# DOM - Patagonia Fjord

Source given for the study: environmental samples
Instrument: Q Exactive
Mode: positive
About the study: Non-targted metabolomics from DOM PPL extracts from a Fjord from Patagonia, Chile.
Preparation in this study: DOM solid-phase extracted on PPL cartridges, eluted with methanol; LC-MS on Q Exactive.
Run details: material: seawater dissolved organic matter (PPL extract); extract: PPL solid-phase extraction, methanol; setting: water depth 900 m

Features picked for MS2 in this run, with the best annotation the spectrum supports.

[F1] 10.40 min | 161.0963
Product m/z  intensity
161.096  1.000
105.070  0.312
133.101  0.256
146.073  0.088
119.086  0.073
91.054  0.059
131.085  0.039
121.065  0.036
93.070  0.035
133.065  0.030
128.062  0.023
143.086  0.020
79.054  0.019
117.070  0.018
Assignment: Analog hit: 4-Phenyl-3-buten-2-one | CC(=O)C=Cc1ccccc1 | [M+H]+ | delta +14.0157 | +CH2. Likely C11H12O, observed as [M+H]+. Most simply one more CH2 (methylated form or homolog), position undetermined. The formula is firmer than the structure.
Annotated peaks: 79.054 C6H7+ (loss of C5H6O); 91.054 C7H7+ (loss of C4H6O); 93.070 C7H9+ (loss of C4H4O); 105.070 C8H9+ (loss of C3H4O); 117.070 C9H9+ (loss of C2H4O); 119.086 C9H11+ (loss of C2H2O); 131.085 C10H11+ (loss of CH2O); 143.086 C11H11+ (loss of H2O); 146.073 C10H10O+•; 161.096 C11H13O+ (precursor)

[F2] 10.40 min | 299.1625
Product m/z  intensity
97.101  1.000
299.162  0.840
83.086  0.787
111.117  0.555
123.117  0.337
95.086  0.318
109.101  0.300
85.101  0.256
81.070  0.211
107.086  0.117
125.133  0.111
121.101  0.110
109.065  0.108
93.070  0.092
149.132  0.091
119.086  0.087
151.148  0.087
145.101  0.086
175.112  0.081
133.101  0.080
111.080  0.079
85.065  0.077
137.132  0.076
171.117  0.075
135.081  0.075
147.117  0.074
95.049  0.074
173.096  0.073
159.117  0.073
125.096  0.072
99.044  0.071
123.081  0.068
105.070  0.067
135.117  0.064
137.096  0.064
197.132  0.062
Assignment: Ion C17H24NaO3+, likely [M+Na]+ of C17H24O3; structure open.
Annotated peaks: 81.070 C6H9+; 83.086 C6H11+; 85.065 C5H9O+; 85.101 C6H13+; 93.070 C7H9+; 95.049 C6H7O+; 95.086 C7H11+; 97.101 C7H13+; 99.044 C5H7O2+; 105.070 C8H9+; 107.086 C8H11+; 109.065 C7H9O+; 109.101 C8H13+; 111.080 C7H11O+; 111.117 C8H15+; 119.086 C9H11+; 123.117 C9H15+; 125.133 C9H17+; 135.117 C10H15+; 137.096 C9H13O+; 137.132 C10H17+; 147.117 C11H15+; 149.132 C11H17+; 151.148 C11H19+; 159.117 C12H15+; 171.117 C13H15+; 173.096 C12H13O+; 175.112 C12H15O+; 197.132 C15H17+; 299.162 C17H24NaO3+ (precursor)

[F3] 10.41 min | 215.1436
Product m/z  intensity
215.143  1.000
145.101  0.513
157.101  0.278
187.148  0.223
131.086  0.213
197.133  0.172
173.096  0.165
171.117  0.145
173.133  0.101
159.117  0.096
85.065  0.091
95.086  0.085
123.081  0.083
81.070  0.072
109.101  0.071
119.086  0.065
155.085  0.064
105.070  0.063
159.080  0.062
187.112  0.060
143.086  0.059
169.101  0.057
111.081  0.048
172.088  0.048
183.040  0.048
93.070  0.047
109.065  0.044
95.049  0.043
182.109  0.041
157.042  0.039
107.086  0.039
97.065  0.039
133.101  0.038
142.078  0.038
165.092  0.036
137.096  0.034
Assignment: The ion is C15H19O+. Likely class: Prenol lipids. Possibly formed in the source.
Annotated peaks: 81.070 C6H9+; 85.065 C5H9O+; 93.070 C7H9+; 95.049 C6H7O+; 95.086 C7H11+; 97.065 C6H9O+; 105.070 C8H9+; 107.086 C8H11+; 109.065 C7H9O+; 109.101 C8H13+; 111.081 C7H11O+; 119.086 C9H11+ (loss of C6H8O); 131.086 C10H11+ (loss of C5H8O); 137.096 C9H13O+ (loss of C6H6); 143.086 C11H11+ (loss of C4H8O); 155.085 C12H11+ (loss of C3H8O); 157.101 C12H13+ (loss of C3H6O); 159.080 C11H11O+ (loss of C4H8); 159.117 C12H15+ (loss of C3H4O); 169.101 C13H13+ (loss of C2H6O); 171.117 C13H15+ (loss of C2H4O); 173.096 C12H13O+ (loss of C3H6); 173.133 C13H17+ (loss of C2H2O); 187.112 C13H15O+ (loss of C2H4); 187.148 C14H19+ (loss of CO); 197.133 C15H17+ (loss of H2O); 215.143 C15H19O+ (precursor)

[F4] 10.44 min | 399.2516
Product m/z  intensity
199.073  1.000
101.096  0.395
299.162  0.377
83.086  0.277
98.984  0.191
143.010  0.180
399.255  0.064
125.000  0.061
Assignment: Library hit: Tri(butoxyethyl)phosphate; C18H39O7P; [M+H]+; CCCCOCCOP(=O)(OCCOCCCC)OCCOCCCC. (Organic acids and derivatives / Organic phosphoric acids and derivatives).
Annotated peaks: 83.086 C6H11+; 98.984 H4O4P+; 101.096 C6H13O+ (*CCOCCCC); 125.000 C2H6O4P+; 143.010 C2H8O5P+; 199.073 C6H16O5P+; 299.162 C12H28O6P+ (*OP(=O)(OCCOCCCC)OCCOCCCC); 399.255 C18H40O7P+ (precursor)

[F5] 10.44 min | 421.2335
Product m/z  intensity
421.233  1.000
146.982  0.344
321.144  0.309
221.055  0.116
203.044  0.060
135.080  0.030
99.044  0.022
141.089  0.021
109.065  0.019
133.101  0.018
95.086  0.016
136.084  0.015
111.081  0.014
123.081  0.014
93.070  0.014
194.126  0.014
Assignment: Ion C18H39NaO7P+, likely [M+Na]+ of C18H39O7P; structure open. Likely class: Organic phosphoric acids and derivatives.
Annotated peaks: 93.070 C7H9+; 95.086 C7H11+; 99.044 C5H7O2+; 109.065 C7H9O+; 111.081 C7H11O+; 141.089 C6H14NaO2+; 146.982 C2H5NaO4P+; 203.044 C6H13NaO4P+; 221.055 C6H15NaO5P+; 321.144 C12H27NaO6P+; 421.233 C18H39NaO7P+ (precursor)
Structure candidates for C18H39O7P [M+Na]+, most likely first: Tri(butoxyethyl)phosphate, CCCCOCCOP(=O)(OCCOCCCC)OCCOCCCC (17%); something else (83%)

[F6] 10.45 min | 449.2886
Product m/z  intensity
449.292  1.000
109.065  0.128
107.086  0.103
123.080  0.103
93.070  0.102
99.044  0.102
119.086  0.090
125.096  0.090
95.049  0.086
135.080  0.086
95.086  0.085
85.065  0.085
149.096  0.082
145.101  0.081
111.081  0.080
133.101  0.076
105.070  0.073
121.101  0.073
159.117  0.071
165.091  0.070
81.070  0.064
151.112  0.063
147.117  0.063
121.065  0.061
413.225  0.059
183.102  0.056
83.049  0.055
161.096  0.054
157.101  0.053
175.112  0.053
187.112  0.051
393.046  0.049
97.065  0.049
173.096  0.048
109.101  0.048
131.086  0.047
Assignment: Best ion formula, uncertain: C26H41O6+. This ion alone may not settle the call.
Annotated peaks: 81.070 C6H9+; 83.049 C5H7O+; 85.065 C5H9O+; 93.070 C7H9+; 95.049 C6H7O+; 95.086 C7H11+; 97.065 C6H9O+; 99.044 C5H7O2+; 105.070 C8H9+; 107.086 C8H11+; 109.065 C7H9O+; 109.101 C8H13+; 111.081 C7H11O+; 119.086 C9H11+; 131.086 C10H11+; 147.117 C11H15+; 151.112 C10H15O+; 157.101 C12H13+; 159.117 C12H15+; 161.096 C11H13O+; 165.091 C10H13O2+; 173.096 C12H13O+; 175.112 C12H15O+; 183.102 C10H15O3+; 187.112 C13H15O+; 449.292 C26H41O6+ (precursor)

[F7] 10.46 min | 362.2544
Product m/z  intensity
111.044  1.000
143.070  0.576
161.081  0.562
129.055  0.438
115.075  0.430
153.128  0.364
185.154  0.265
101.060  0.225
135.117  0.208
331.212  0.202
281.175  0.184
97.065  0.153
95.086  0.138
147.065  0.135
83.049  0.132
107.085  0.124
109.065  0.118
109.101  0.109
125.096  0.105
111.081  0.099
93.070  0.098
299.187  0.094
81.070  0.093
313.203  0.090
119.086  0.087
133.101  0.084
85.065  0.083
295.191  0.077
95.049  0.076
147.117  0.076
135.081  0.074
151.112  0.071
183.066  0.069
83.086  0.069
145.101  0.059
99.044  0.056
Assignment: Ion C18H36NO6+, likely [M+NH4]+ of C18H32O6; structure open. Likely class: Fatty Acyls.
Annotated peaks: 81.070 C6H9+; 83.049 C5H7O+; 83.086 C6H11+; 85.065 C5H9O+; 93.070 C7H9+; 95.049 C6H7O+; 95.086 C7H11+; 97.065 C6H9O+; 99.044 C5H7O2+; 101.060 C5H9O2+; 107.085 C8H11+; 109.065 C7H9O+; 109.101 C8H13+; 111.044 C6H7O2+; 111.081 C7H11O+; 115.075 C6H11O2+; 119.086 C9H11+; 129.055 C6H9O3+; 135.117 C10H15+; 143.070 C7H11O3+; 147.065 C6H11O4+; 147.117 C11H15+; 151.112 C10H15O+; 153.128 C10H17O+; 161.081 C7H13O4+; 183.066 C9H11O4+; 185.154 C11H21O2+; 281.175 C16H25O4+ (loss of C2H11NO2); 295.191 C17H27O4+ (loss of CH9NO2); 331.212 C17H31O6+ (loss of CH5N)

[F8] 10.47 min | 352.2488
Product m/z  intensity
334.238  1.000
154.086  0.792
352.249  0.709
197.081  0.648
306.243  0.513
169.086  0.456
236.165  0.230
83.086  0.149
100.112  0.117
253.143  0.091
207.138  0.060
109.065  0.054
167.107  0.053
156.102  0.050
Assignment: Ion C20H34NO4+, likely [M+H]+ of C20H33NO4; structure open.
Annotated peaks: 83.086 C6H11+; 100.112 C6H14N+; 109.065 C7H9O+; 154.086 C8H12NO2+; 156.102 C8H14NO2+; 167.107 C10H15O2+; 169.086 C9H13O3+; 197.081 C10H13O4+; 207.138 C13H19O2+; 236.165 C14H22NO2+; 253.143 C14H21O4+ (loss of C6H13N); 306.243 C19H32NO2+ (loss of CH2O2); 334.238 C20H32NO3+ (loss of H2O); 352.249 C20H34NO4+ (precursor)

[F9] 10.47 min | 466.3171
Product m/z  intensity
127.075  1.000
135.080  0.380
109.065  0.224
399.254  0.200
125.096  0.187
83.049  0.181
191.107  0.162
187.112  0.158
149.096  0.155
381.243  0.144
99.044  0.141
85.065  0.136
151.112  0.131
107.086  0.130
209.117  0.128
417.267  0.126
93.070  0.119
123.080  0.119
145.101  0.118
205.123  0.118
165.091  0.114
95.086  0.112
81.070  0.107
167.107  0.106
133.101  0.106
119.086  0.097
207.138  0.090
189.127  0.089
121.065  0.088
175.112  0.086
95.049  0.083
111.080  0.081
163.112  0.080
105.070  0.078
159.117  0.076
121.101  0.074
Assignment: Ion C26H44NO6+, likely [M+NH4]+ of C26H40O6; structure open.
Annotated peaks: 81.070 C6H9+; 83.049 C5H7O+; 85.065 C5H9O+; 93.070 C7H9+; 95.049 C6H7O+; 95.086 C7H11+; 99.044 C5H7O2+; 105.070 C8H9+; 107.086 C8H11+; 109.065 C7H9O+; 111.080 C7H11O+; 119.086 C9H11+; 127.075 C7H11O2+; 151.112 C10H15O+; 159.117 C12H15+; 163.112 C11H15O+; 165.091 C10H13O2+; 167.107 C10H15O2+; 175.112 C12H15O+; 187.112 C13H15O+; 189.127 C13H17O+; 191.107 C12H15O2+; 205.123 C13H17O2+; 207.138 C13H19O2+; 209.117 C12H17O3+; 381.243 C25H33O3+ (loss of CH11NO3); 399.254 C25H35O4+ (loss of CH9NO2)

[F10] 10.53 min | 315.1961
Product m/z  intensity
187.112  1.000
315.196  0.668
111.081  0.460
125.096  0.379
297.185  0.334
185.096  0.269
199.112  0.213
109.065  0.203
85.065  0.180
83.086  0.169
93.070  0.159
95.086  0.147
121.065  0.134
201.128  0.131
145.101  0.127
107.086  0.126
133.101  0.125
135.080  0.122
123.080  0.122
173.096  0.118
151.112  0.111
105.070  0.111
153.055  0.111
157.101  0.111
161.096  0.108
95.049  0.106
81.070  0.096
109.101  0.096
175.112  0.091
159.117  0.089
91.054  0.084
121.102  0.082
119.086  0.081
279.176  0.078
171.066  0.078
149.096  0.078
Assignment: The ion is C20H27O3+.
Annotated peaks: 81.070 C6H9+; 83.086 C6H11+; 85.065 C5H9O+; 91.054 C7H7+; 93.070 C7H9+; 95.049 C6H7O+; 95.086 C7H11+; 105.070 C8H9+; 107.086 C8H11+; 109.065 C7H9O+; 109.101 C8H13+; 111.081 C7H11O+; 119.086 C9H11+; 151.112 C10H15O+; 153.055 C8H9O3+; 157.101 C12H13+; 159.117 C12H15+; 161.096 C11H13O+; 173.096 C12H13O+; 175.112 C12H15O+; 185.096 C13H13O+; 187.112 C13H15O+; 199.112 C14H15O+; 201.128 C14H17O+; 297.185 C20H25O2+ (loss of H2O); 315.196 C20H27O3+ (precursor)

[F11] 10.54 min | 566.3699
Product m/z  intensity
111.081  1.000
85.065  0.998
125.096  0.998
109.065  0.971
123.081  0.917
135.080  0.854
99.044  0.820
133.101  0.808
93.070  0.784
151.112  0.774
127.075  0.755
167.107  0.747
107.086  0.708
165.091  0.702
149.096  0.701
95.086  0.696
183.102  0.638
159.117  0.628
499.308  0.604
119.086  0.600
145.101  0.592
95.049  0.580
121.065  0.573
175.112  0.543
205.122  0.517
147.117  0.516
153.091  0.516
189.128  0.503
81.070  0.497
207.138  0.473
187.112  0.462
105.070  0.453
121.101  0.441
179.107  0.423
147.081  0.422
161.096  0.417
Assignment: Ion C31H52NO8+, likely [M+NH4]+ of C31H48O8; structure open.
Annotated peaks: 81.070 C6H9+; 85.065 C5H9O+; 93.070 C7H9+; 95.049 C6H7O+; 95.086 C7H11+; 99.044 C5H7O2+; 105.070 C8H9+; 107.086 C8H11+; 109.065 C7H9O+; 111.081 C7H11O+; 119.086 C9H11+; 127.075 C7H11O2+; 147.081 C10H11O+; 147.117 C11H15+; 151.112 C10H15O+; 153.091 C9H13O2+; 159.117 C12H15+; 161.096 C11H13O+; 165.091 C10H13O2+; 167.107 C10H15O2+; 175.112 C12H15O+; 179.107 C11H15O2+; 183.102 C10H15O3+; 187.112 C13H15O+; 189.128 C13H17O+; 205.122 C13H17O2+; 207.138 C13H19O2+

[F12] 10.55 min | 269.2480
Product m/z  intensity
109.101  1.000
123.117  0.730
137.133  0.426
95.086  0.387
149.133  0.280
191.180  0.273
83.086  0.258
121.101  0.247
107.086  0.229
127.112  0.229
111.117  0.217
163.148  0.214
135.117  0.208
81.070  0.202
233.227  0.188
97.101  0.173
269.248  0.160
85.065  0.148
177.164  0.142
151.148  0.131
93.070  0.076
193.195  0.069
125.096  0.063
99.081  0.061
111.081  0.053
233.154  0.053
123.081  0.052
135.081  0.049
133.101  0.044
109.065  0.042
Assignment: Ion C17H33O2+, likely [M+H]+ of C17H32O2; structure open.
Annotated peaks: 81.070 C6H9+; 83.086 C6H11+; 85.065 C5H9O+; 93.070 C7H9+; 95.086 C7H11+; 97.101 C7H13+; 99.081 C6H11O+; 107.086 C8H11+; 109.065 C7H9O+; 109.101 C8H13+; 111.081 C7H11O+; 111.117 C8H15+; 123.117 C9H15+; 127.112 C8H15O+; 135.117 C10H15+; 137.133 C10H17+; 151.148 C11H19+; 191.180 C14H23+ (loss of C3H10O2); 193.195 C14H25+ (loss of C3H8O2); 233.227 C17H29+ (loss of 2 H2O); 269.248 C17H33O2+ (precursor)

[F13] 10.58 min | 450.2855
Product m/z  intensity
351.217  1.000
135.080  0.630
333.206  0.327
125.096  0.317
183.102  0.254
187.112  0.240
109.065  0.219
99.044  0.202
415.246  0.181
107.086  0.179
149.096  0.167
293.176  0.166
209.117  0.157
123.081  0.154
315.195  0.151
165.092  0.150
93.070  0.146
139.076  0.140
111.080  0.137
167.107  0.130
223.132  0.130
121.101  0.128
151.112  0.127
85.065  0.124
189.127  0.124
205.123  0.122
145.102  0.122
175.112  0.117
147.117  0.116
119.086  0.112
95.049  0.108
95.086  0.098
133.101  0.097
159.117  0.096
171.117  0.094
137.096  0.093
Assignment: Ion C25H40NO6+, likely [M+NH4]+ of C25H36O6; structure open.
Annotated peaks: 85.065 C5H9O+; 93.070 C7H9+; 95.049 C6H7O+; 95.086 C7H11+; 99.044 C5H7O2+; 107.086 C8H11+; 109.065 C7H9O+; 111.080 C7H11O+; 119.086 C9H11+; 137.096 C9H13O+; 139.076 C8H11O2+; 147.117 C11H15+; 151.112 C10H15O+; 159.117 C12H15+; 165.092 C10H13O2+; 167.107 C10H15O2+; 171.117 C13H15+; 175.112 C12H15O+; 183.102 C10H15O3+; 187.112 C13H15O+; 189.127 C13H17O+; 205.123 C13H17O2+; 209.117 C12H17O3+; 223.132 C13H19O3+; 293.176 C17H25O4+; 315.195 C20H27O3+; 333.206 C20H29O4+; 351.217 C20H31O5+ (loss of C5H9NO)

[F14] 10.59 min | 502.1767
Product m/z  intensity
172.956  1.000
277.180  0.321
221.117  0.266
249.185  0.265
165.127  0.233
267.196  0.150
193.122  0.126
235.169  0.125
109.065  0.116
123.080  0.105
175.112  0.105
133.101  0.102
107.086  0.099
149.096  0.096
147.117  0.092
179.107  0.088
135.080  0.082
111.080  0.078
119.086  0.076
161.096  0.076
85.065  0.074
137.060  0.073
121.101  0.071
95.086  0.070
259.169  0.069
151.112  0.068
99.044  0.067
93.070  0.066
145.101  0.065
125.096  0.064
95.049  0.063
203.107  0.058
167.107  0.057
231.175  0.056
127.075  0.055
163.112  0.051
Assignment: Ion C24H34Cl2NO6+, likely [M+NH4]+ of C24H30Cl2O6; structure open. Likely class: Prenol lipids.
Annotated peaks: 85.065 C5H9O+; 93.070 C7H9+; 95.049 C6H7O+; 95.086 C7H11+; 99.044 C5H7O2+; 107.086 C8H11+; 109.065 C7H9O+; 111.080 C7H11O+; 119.086 C9H11+; 127.075 C7H11O2+; 137.060 C8H9O2+; 147.117 C11H15+; 151.112 C10H15O+; 161.096 C11H13O+; 163.112 C11H15O+; 165.127 C11H17O+; 167.107 C10H15O2+; 172.956 C7H3Cl2O+; 175.112 C12H15O+; 179.107 C11H15O2+; 193.122 C12H17O2+; 203.107 C13H15O2+; 221.117 C13H17O3+; 231.175 C16H23O+; 235.169 C15H23O2+; 249.185 C16H25O2+; 259.169 C17H23O2+; 267.196 C16H27O3+; 277.180 C17H25O3+

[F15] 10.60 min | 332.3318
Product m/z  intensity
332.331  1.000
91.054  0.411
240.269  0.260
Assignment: Benzyl-dimethyl-tetradecylammonium, CCCCCCCCCCCCCC[N+](C)(C)Cc1ccccc1 or a close isomer (C23H42N, [M]+). Likely class: Benzene and substituted derivatives.
Annotated peaks: 91.054 C7H7+; 240.269 C16H34N+ (loss of C7H8); 332.331 C23H42N+ (precursor)
Structure candidates for C23H42N [M]+, most likely first: Benzyl-dimethyl-tetradecylammonium, CCCCCCCCCCCCCC[N+](C)(C)Cc1ccccc1 (99%); something else (1%)

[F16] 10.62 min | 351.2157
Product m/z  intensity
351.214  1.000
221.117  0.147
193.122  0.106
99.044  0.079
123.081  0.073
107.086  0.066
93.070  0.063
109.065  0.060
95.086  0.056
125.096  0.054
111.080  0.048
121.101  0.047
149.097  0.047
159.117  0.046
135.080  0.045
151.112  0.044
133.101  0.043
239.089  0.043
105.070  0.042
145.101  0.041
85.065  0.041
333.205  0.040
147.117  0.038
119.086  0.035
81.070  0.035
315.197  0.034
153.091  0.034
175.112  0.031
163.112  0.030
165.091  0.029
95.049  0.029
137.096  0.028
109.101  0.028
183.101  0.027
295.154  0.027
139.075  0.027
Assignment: Not annotated.

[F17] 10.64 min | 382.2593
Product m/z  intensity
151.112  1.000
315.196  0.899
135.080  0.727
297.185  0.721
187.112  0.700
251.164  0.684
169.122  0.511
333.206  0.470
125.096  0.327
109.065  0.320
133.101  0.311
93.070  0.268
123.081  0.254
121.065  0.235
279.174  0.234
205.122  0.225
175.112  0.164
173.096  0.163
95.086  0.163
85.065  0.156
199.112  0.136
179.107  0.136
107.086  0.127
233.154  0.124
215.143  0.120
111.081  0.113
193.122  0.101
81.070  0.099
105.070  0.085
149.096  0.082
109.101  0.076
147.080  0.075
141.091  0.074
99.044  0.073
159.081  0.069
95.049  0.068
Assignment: The ion is C21H36NO5+.
Annotated peaks: 81.070 C6H9+; 85.065 C5H9O+; 93.070 C7H9+; 95.049 C6H7O+; 95.086 C7H11+; 99.044 C5H7O2+; 105.070 C8H9+; 107.086 C8H11+; 109.065 C7H9O+; 109.101 C8H13+; 111.081 C7H11O+; 141.091 C8H13O2+; 147.080 C10H11O+; 151.112 C10H15O+; 159.081 C11H11O+; 169.122 C10H17O2+; 173.096 C12H13O+; 175.112 C12H15O+; 179.107 C11H15O2+; 187.112 C13H15O+; 193.122 C12H17O2+; 199.112 C14H15O+; 205.122 C13H17O2+; 233.154 C15H21O2+; 251.164 C15H23O3+; 279.174 C20H23O+; 297.185 C20H25O2+ (loss of CH11NO3); 315.196 C20H27O3+ (loss of CH9NO2); 333.206 C20H29O4+ (loss of CH7NO)

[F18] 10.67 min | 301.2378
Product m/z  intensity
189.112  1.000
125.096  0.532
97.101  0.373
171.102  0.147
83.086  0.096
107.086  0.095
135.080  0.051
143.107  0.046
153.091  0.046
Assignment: Ion C17H33O4+, likely [M+H]+ of C17H32O4; structure open. Likely class: Fatty Acyls.
Annotated peaks: 83.086 C6H11+; 97.101 C7H13+; 107.086 C8H11+; 143.107 C8H15O2+; 153.091 C9H13O2+; 171.102 C9H15O3+; 189.112 C9H17O4+
Structure candidates for C17H32O4 [M+H]+, most likely first: Dibutyl nonanedioate, CCCCOC(=O)CCCCCCCC(=O)OCCCC (9%); bis(2-methylpropyl) nonanedioate, CC(C)COC(=O)CCCCCCCC(=O)OCC(C)C (4%); something else (87%)
